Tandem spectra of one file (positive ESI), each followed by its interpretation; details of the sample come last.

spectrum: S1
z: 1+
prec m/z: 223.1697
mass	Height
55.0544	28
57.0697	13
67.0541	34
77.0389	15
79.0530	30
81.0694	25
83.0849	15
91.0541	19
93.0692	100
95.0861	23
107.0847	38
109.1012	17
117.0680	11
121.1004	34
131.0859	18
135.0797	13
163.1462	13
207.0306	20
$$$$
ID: The ion is C14H23O2+.
Annotated peaks: 135.0797: C9H11O+ (C5H12O lost); 121.1004: C9H13+; 109.1012: C8H13+; 107.0847: C8H11+; 95.0861: C7H11+; 93.0692: C7H9+; 91.0541: C7H7+; 83.0849: C6H11+; 81.0694: C6H9+; 77.0389: C6H5+; 67.0541: C5H7+; 57.0697: C4H9+; 55.0544: C4H7+

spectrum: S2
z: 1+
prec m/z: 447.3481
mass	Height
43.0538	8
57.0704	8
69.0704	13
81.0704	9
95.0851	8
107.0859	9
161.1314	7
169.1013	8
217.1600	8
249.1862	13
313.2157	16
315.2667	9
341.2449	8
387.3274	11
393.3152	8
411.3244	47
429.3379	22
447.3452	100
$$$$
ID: The ion is C28H47O4+.
Annotated peaks: 447.3452: C28H47O4+ precursor; 411.3244: C28H43O2+ (2 H2O lost); 393.3152: C28H41O+ (3 H2O lost); 169.1013: C13H13+; 161.1314: C12H17+; 107.0859: C8H11+; 95.0851: C7H11+; 81.0704: C6H9+; 69.0704: C5H9+; 57.0704: C4H9+; 43.0538: C3H7+

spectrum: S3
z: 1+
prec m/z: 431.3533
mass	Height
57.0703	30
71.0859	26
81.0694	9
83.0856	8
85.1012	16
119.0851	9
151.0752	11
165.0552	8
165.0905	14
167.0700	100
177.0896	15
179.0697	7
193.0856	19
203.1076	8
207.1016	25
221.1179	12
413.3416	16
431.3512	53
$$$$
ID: The ion is C28H47O3+. Likely class: Prenol lipids.
Annotated peaks: 431.3512: C28H47O3+ precursor; 413.3416: C28H45O2+ (H2O lost); 221.1179: C13H17O3+; 207.1016: C12H15O3+; 193.0856: C11H13O3+; 179.0697: C10H11O3+; 167.0700: C9H11O3+; 165.0905: C10H13O2+; 165.0552: C9H9O3+; 151.0752: C9H11O2+; 119.0851: C9H11+; 85.1012: C6H13+; 83.0856: C6H11+; 81.0694: C6H9+; 71.0859: C5H11+; 57.0703: C4H9+

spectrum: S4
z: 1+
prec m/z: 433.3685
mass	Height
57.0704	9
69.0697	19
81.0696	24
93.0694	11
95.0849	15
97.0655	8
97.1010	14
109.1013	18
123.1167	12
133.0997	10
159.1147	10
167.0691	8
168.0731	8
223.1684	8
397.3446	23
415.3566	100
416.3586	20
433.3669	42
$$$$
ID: The ion is C28H49O3+.
Annotated peaks: 433.3669: C28H49O3+ precursor; 415.3566: C28H47O2+ (H2O lost); 223.1684: C14H23O2+; 123.1167: C9H15+; 109.1013: C8H13+; 97.1010: C7H13+; 97.0655: C6H9O+; 95.0849: C7H11+; 93.0694: C7H9+; 81.0696: C6H9+; 69.0697: C5H9+; 57.0704: C4H9+
Possible structures (probability): 0.06 ergosta-7-ene-3beta,5alpha,6beta-triol, CC(C)C(C)CCC(C)C1CCC2C3=CC(O)C4(O)CC(O)CCC4(C)C3CCC21C as [M+H]+; 0.05 CCCCCCCCC1=C(CCCCCCC(=O)O)C(C=CC(O)CCCCC)C(O)C1 as [M+H-H2O]+; 0.03 cathasterone, CC(C)C(C)CC(O)C(C)C1CCC2C3CC(=O)C4CC(O)CCC4(C)C3CCC12C as [M+H]+; 0.86 not listed

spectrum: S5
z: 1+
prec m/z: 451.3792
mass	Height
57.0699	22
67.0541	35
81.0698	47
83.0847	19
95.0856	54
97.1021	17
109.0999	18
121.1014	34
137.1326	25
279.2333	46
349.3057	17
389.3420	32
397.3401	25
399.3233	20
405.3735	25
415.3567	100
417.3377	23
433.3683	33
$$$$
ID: Best ion formula, uncertain: C28H51O4+.
Annotated peaks: 433.3683: C28H49O3+ (H2O lost); 415.3567: C28H47O2+ (2 H2O lost); 405.3735: C27H49O2+ (CH2O2 lost); 389.3420: C26H45O2+ (C2H6O2 lost); 137.1326: C10H17+; 121.1014: C9H13+; 97.1021: C7H13+; 95.0856: C7H11+; 83.0847: C6H11+; 81.0698: C6H9+; 67.0541: C5H7+; 57.0699: C4H9+

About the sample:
Sample origin: Homo sapiens
MS platform: 6545 Q-TOF LC/MS
Study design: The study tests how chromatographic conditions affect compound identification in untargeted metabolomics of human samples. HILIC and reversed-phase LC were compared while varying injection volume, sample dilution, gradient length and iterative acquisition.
Sample: dose: 05 uL injection
Data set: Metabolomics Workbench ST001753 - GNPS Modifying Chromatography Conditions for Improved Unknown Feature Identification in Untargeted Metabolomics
